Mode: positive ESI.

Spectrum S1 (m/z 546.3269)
70.0664  7 | 86.0969  6 (C5H12N+) | 141.1012  28 (C7H13N2O+) | 143.1168  10 (C7H15N2O+) | 166.0848  8 (C9H12NO2+) | 169.0959  100 (C8H13N2O2+) | 170.0986  9 | 171.1110  11 | 183.1480  18 (C10H19N2O+) | 211.1424  39 (C11H19N2O2+) | 212.1455  6 | 240.1688  8 (C12H22N3O2+) | 265.1530  24 (C14H21N2O3+) | 268.1640  54 (C13H22N3O3+) | 269.1670  8 | 282.1797  50 (C14H24N3O3+) | 283.1821  8 | 353.2534  16 (C18H33N4O3+ (C10H11NO3 lost)) | 381.2483  20 (C19H33N4O4+ (C9H11NO2 lost)) | 382.2502  4 | 433.2429  45 (C22H33N4O5+ (C6H11NO lost)) | 434.2458  12 | 546.3275  36 (C28H44N5O6+ (precursor))
Annotation: Composition C28H44N5O6+; not identified further. Class: Polypeptides. tR 3.6 min.

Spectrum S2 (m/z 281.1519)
98.9760  9 | 105.0699  7 (C8H9+ (C11H12O2 lost)) | 107.0488  100 (C7H7O+ (C12H14O lost)) | 108.0515  9 | 116.9859  6 | 120.0809  4 | 121.0631  7 | 133.0638  50 (C9H9O+ (C10H12O lost)) | 134.0670  5 | 145.0626  8 | 146.0709  5 | 147.0791  28 (C10H11O+ (C9H10O lost)) | 158.9975  6 | 159.0775  4 | 161.0960  12 (C11H13O+ (C8H8O lost)) | 187.1103  12 (C13H15O+ (C6H6O lost))
Annotation: Composition C19H21O2+; not identified further. tR 3.6 min.
Ranked candidates: 4-[7-(4-hydroxyphenyl)hepta-1,6-dienyl]phenol, Oc1ccc(C=CCCCC=Cc2ccc(O)cc2)cc1 as [M+H]+ 0.07 | 1,7-bis(4-hydroxyphenyl)-(6E)-6-hepten-3-ol, Oc1ccc(C=CCCC(O)CCc2ccc(O)cc2)cc1 as [M+H-H2O]+ 0.05 | none of these 0.88

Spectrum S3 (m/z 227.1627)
79.0552  14 | 81.0713  23 | 85.0626  10 | 91.0570  13 | 93.0702  36 (C7H9+ (C6H14O3 lost)) | 95.0500  15 | 95.0853  37 (C7H11+ (C6H12O3 lost)) | 96.0913  10 | 97.0642  40 (C6H9O+ (C7H14O2 lost)) | 99.0443  20 (C5H7O2+ (C8H16O lost)) | 105.0361  23 | 105.0690  33 (C8H9+ (C5H14O3 lost)) | 107.0859  54 (C8H11+ (C5H12O3 lost)) | 109.0628  26 | 109.1012  100 (C8H13+ (C5H10O3 lost)) | 119.0853  29 (C9H11+ (C4H12O3 lost)) | 121.0623  14 | 121.1001  19 (C9H13+ (C4H10O3 lost)) | 123.0799  66 (C8H11O+ (C5H12O2 lost)) | 123.1156  12 (C9H15+ (C4H8O3 lost)) | 127.1118  16 (C8H15O+ (C5H8O2 lost)) | 131.0842  14 (C10H11+ (C3H12O3 lost)) | 133.1003  48 (C10H13+ (C3H10O3 lost)) | 135.0814  14 | 137.0964  10 (C9H13O+ (C4H10O2 lost)) | 142.0677  12 | 149.0568  12 | 149.0941  11 | 149.1315  27 (C11H17+ (C2H6O3 lost)) | 151.0708  12 | 151.1117  84 (C10H15O+ (C3H8O2 lost)) | 152.1136  11 | 169.1209  11 (C10H17O2+ (C3H6O lost)) | 203.0550  24 | 209.1532  11 (C13H21O2+ (H2O lost)) | 215.0230  12
Annotation: Likely formula C13H22O3 ([M+H]+, ion C13H23O3+). tR 3.4 min.
Ranked candidates for C13H22O3 [M+H]+: 6,6-dimethyl-2,5,10-undecanetrione, CC(=O)CCCC(C)(C)C(=O)CCC(C)=O 0.19 | none of these 0.81

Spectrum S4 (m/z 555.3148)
86.0965  26 (C5H12N+) | 136.0743  100 (C8H10NO+) | 137.0780  10 | 166.0845  12 (C7H10N4O+•) | 199.1783  10 | 227.1736  7 (C12H23N2O2+) | 249.1576  97 (C14H21N2O2+) | 250.1613  16 | 277.1526  54 (C15H21N2O3+) | 278.1554  10 | 279.1675  35 | 280.1720  6 | 390.2372  5 (C21H32N3O4+ (C9H11NO2 lost))
Annotation: Likely formula C30H42N4O6 ([M+H]+, ion C30H43N4O6+). Class: Polypeptides. tR 4.1 min.
Ranked candidates for C30H42N4O6 [M+H]+: CC(C)CC(NC(=O)C(N)Cc1ccc(O)cc1)C(=O)NC(CC(C)C)C(=O)NC(Cc1ccccc1)C(=O)O 0.30 | CCC(C)C(NC(=O)C(N)Cc1ccc(O)cc1)C(=O)NC(CC(C)C)C(=O)NC(Cc1ccccc1)C(=O)O (in silico) 0.05 | none of these 0.65

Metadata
Organism: Homo sapiens
Mass spectrometer: maXis
Preparation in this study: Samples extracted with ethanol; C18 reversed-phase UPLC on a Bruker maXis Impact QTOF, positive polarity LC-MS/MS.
Material: oral cavity swab
Clinical group: healthy late preterm infant
Method: C18 RP-UPLC maXis Impact positive mode
Tags: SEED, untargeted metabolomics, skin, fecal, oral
